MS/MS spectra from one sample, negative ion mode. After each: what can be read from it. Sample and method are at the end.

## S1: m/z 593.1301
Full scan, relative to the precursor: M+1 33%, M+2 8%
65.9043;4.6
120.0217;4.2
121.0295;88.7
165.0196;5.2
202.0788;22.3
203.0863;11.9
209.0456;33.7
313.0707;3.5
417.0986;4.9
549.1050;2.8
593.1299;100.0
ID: Level 4: C30H25O13-. tR 107 s. Energy setting: 33.
Peak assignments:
593.1299 C30H25O13- (precursor)
417.0986 C24H17O7-
209.0456 C10H9O5-
165.0196 C8H5O4-
121.0295 C7H5O2-

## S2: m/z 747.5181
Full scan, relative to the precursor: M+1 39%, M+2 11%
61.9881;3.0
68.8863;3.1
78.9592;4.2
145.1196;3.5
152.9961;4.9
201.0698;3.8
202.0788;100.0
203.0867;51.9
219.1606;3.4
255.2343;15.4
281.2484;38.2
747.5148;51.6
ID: Fragments are those of a phosphatidylglycerol (or its isomer BMP). Mass fits PG 16:0_18:1, C40H77O10P, as [M-H]-. tR 138 s. Energy setting: 33.
Peak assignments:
747.5148 C40H76O10P- (precursor)
281.2484 C18H33O2-
152.9961 C3H6O5P-
78.9592 O3P-

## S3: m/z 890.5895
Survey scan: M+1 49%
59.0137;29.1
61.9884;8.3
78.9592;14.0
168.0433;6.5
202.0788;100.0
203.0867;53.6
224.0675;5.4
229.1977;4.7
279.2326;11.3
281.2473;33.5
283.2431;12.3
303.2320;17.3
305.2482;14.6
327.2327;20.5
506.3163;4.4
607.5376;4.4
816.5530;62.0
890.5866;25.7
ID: phosphatidylcholine; PC 40:7; C48H82NO8P; [M+CH3COO]-. Sum composition; the individual chains are not resolved. tR 141 s. Energy setting: 33.
Peak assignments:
890.5866 C50H85NO10P- (precursor)
816.5530 C47H79NO8P-
327.2327 C22H31O2-
305.2482 C20H33O2-
303.2320 C20H31O2-
283.2431 C21H31-
279.2326 C18H31O2-
168.0433 C4H11NO4P-
78.9592 O3P-
59.0137 C2H3O2-

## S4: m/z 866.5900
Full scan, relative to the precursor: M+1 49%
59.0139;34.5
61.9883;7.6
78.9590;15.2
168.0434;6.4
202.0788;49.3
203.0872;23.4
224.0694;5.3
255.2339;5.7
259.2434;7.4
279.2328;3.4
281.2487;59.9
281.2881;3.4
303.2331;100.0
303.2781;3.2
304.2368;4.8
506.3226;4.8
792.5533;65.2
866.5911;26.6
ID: PC 18:1_20:4, C46H82NO8P, [M+CH3COO]-; phosphatidylcholine by its class-specific fragments. tR 141 s. Energy setting: 33.
Peak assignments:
866.5911 C48H85NO10P- (precursor)
792.5533 C45H79NO8P-
303.2331 C20H31O2-
281.2487 C18H33O2-
259.2434 C19H31-
224.0694 C7H15NO5P-
168.0434 C4H11NO4P-
78.9590 O3P-
59.0139 C2H3O2-

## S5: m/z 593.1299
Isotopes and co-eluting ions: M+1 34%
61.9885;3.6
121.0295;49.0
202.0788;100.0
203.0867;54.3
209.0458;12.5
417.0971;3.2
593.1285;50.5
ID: Formula only (level 4): C30H26O13, [M-H]-. tR 144 s. Energy setting: 33.
Peak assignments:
593.1285 C30H25O13- (precursor)
209.0458 C10H9O5-
121.0295 C7H5O2-

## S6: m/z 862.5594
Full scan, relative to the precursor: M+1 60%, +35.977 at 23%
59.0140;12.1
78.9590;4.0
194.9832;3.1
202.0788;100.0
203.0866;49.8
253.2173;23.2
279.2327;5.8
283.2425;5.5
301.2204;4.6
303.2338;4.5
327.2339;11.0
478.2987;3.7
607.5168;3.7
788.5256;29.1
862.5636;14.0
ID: Level 3: PC 16:1_22:6 | C46H78NO8P | [M+CH3COO]-. tR 148 s. Energy setting: 33.
Peak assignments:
862.5636 C48H81NO10P- (precursor)
788.5256 C45H75NO8P-
303.2338 C20H31O2-
283.2425 C21H31-
279.2327 C18H31O2-
253.2173 C16H29O2-
78.9590 O3P-
59.0140 C2H3O2-

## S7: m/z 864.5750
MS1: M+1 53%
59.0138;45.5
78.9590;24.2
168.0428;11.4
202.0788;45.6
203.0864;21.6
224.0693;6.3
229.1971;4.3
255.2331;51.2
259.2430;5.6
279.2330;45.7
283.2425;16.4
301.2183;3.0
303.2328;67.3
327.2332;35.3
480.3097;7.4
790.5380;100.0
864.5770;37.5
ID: Lipid: PC 38:6 (C46H80NO8P, [M+CH3COO]-). Sum composition; the individual chains are not resolved. tR 149 s. Energy setting: 33.
Peak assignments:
864.5770 C48H83NO10P- (precursor)
790.5380 C45H77NO8P-
480.3097 C23H47NO7P-
327.2332 C22H31O2-
303.2328 C20H31O2-
283.2425 C21H31-
279.2330 C18H31O2-
259.2430 C19H31-
255.2331 C16H31O2-
224.0693 C7H15NO5P-
168.0428 C4H11NO4P-
78.9590 O3P-
59.0138 C2H3O2-

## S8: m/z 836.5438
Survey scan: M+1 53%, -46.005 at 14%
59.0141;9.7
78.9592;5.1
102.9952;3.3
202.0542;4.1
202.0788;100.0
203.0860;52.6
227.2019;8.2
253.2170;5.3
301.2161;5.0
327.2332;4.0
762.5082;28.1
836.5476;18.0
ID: Composition C46H79NO10P-; not identified further. Likely class: Glycerophospholipids. tR 151 s. Energy setting: 33.
Peak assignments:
836.5476 C46H79NO10P- (precursor)
762.5082 C43H73NO8P-
327.2332 C22H31O2-
253.2170 C16H29O2-
227.2019 C14H27O2-
78.9592 O3P-
59.0141 C2H3O2-

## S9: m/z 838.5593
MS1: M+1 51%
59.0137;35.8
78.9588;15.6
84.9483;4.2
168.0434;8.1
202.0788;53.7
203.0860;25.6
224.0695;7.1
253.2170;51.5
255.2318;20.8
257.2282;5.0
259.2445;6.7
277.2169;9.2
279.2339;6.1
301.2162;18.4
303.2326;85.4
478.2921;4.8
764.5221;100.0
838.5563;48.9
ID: [M+CH3COO]- of PC 36:5, C44H78NO8P (rule-based lipid annotation). Only the total of carbons and double bonds is known. tR 153 s. Energy setting: 33.
Peak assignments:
838.5563 C46H81NO10P- (precursor)
764.5221 C43H75NO8P-
303.2326 C20H31O2-
277.2169 C18H29O2-
257.2282 C19H29-
253.2170 C16H29O2-
224.0695 C7H15NO5P-
168.0434 C4H11NO4P-
78.9588 O3P-
59.0137 C2H3O2-

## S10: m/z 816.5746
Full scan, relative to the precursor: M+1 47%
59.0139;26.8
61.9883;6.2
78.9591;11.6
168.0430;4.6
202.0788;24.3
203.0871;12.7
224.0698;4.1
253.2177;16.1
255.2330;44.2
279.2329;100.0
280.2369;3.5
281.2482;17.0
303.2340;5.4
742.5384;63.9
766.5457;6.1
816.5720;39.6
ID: Level 3: PC 34:2 | C42H80NO8P | [M+CH3COO]-. Sum composition; the individual chains are not resolved. tR 162 s. Energy setting: 33.
Peak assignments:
816.5720 C44H83NO10P- (precursor)
742.5384 C41H77NO8P-
281.2482 C18H33O2-
279.2329 C18H31O2-
255.2330 C16H31O2-
253.2177 C16H29O2-
224.0698 C7H15NO5P-
168.0430 C4H11NO4P-
78.9591 O3P-
59.0139 C2H3O2-

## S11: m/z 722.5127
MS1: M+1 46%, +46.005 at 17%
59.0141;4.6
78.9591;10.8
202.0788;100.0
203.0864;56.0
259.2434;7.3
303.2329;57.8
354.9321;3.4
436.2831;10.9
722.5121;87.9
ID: Likely formula C41H74NO7P ([M-H]-, ion C41H73NO7P-). Likely class: Glycerophospholipids. tR 164 s. Energy setting: 33.
Peak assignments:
722.5121 C41H73NO7P- (precursor)
436.2831 C21H43NO6P-
303.2329 C20H31O2-
259.2434 C19H31-
78.9591 O3P-
59.0141 C2H3O2-

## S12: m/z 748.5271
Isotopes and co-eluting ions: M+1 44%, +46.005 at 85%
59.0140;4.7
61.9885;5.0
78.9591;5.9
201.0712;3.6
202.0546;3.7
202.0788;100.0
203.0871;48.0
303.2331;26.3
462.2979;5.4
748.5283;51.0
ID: No confident match or formula. tR 165 s. Energy setting: 33.

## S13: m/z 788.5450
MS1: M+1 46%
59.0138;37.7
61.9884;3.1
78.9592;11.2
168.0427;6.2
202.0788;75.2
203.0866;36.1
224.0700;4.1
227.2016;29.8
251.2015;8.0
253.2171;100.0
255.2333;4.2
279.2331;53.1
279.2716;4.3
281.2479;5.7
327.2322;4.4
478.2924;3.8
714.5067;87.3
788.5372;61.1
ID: [M+CH3COO]- of PC 16:1_16:1, C40H76NO8P (rule-based lipid annotation). Chain lengths come from the fragments; sn-positions and double-bond positions are open. tR 166 s. Energy setting: 33.
Peak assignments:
788.5372 C42H79NO10P- (precursor)
714.5067 C39H73NO8P-
327.2322 C22H31O2-
281.2479 C18H33O2-
279.2331 C18H31O2-
255.2333 C16H31O2-
253.2171 C16H29O2-
251.2015 C16H27O2-
227.2016 C14H27O2-
224.0700 C7H15NO5P-
168.0427 C4H11NO4P-
78.9592 O3P-
59.0138 C2H3O2-

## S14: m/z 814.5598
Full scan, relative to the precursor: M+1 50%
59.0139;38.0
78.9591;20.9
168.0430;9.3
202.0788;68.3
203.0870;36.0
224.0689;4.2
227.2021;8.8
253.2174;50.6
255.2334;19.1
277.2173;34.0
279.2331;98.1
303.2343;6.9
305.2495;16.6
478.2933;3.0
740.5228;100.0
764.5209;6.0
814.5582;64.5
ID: phosphatidylcholine; PC 34:3; C42H78NO8P; [M+CH3COO]-. tR 167 s. Energy setting: 33.
Peak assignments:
814.5582 C44H81NO10P- (precursor)
740.5228 C41H75NO8P-
305.2495 C20H33O2-
279.2331 C18H31O2-
277.2173 C18H29O2-
255.2334 C16H31O2-
253.2174 C16H29O2-
227.2021 C14H27O2-
224.0689 C7H15NO5P-
168.0430 C4H11NO4P-
78.9591 O3P-
59.0139 C2H3O2-

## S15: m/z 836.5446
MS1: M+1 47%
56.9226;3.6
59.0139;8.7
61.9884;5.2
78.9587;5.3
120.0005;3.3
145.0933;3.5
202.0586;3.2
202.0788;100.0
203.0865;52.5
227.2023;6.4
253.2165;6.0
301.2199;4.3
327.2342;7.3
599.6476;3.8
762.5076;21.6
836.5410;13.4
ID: Likely formula C44H76NO8P ([M+CH3COO]-, ion C46H79NO10P-). Likely class: Glycerophospholipids. tR 183 s. Energy setting: 33.
Peak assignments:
836.5410 C46H79NO10P- (precursor)
762.5076 C43H73NO8P-
253.2165 C16H29O2-
227.2023 C14H27O2-
78.9587 O3P-
59.0139 C2H3O2-

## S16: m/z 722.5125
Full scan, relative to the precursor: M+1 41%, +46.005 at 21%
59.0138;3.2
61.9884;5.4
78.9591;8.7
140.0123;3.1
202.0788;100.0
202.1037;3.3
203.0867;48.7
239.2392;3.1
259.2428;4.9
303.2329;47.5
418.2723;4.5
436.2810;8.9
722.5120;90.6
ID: Likely formula C41H74NO7P ([M-H]-, ion C41H73NO7P-). Likely class: Glycerophospholipids. tR 189 s. Energy setting: 33.
Peak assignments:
722.5120 C41H73NO7P- (precursor)
418.2723 C21H41NO5P-
303.2329 C20H31O2-
259.2428 C19H31-
78.9591 O3P-

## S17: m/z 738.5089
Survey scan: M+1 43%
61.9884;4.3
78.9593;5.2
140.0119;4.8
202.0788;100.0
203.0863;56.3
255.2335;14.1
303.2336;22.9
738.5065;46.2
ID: Fragments are those of a phosphatidylethanolamine. Mass fits PE 16:0_20:4, C41H74NO8P, as [M-H]-. tR 195 s. Energy setting: 33.
Peak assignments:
738.5065 C41H73NO8P- (precursor)
303.2336 C20H31O2-
255.2335 C16H31O2-
140.0119 C2H7NO4P-
78.9593 O3P-

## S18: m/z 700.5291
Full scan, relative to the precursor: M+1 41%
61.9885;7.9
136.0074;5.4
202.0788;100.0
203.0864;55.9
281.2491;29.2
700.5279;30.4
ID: C39H75NO7P- fits the precursor and fragments; [M-H]- of C39H76NO7P. Structure not assigned. tR 196 s. Energy setting: 33.
Peak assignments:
700.5279 C39H75NO7P- (precursor)
281.2491 C18H33O2-

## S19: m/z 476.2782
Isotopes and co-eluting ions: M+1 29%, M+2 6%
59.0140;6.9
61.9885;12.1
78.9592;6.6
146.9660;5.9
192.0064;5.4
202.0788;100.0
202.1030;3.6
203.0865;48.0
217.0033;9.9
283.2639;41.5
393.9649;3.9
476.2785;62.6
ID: Tentative composition C23H43NO7P-. tR 199 s. Energy setting: 33.
Peak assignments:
476.2785 C23H43NO7P- (precursor)
283.2639 C18H35O2-
192.0064 C5H7NO5P-
78.9592 O3P-
59.0140 C2H3O2-

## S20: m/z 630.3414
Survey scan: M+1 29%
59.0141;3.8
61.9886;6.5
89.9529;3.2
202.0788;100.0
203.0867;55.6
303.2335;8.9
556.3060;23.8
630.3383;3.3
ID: Formula only (level 4): ion C31H53NO10P-; adduct uncertain. tR 209 s. Energy setting: 33.
Peak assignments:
630.3383 C31H53NO10P- (precursor)
556.3060 C28H47NO8P-
303.2335 C20H31O2-

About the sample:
Instrument: Thermo Orbitrap Exploris 120
Run type: pooled QC
This injection: material: Colon; chromatography: HILIC; ACQUITY UPLC BEH Amide (150 x 2.1 mm, 1.7 μm)
Project: The colon tissues from TIGARf/f mice,DSS-induced TIGARf/f mice,TIGARf/fVil1-Cre mice and DSS-induced TIGARf/fVil1-Cre mice
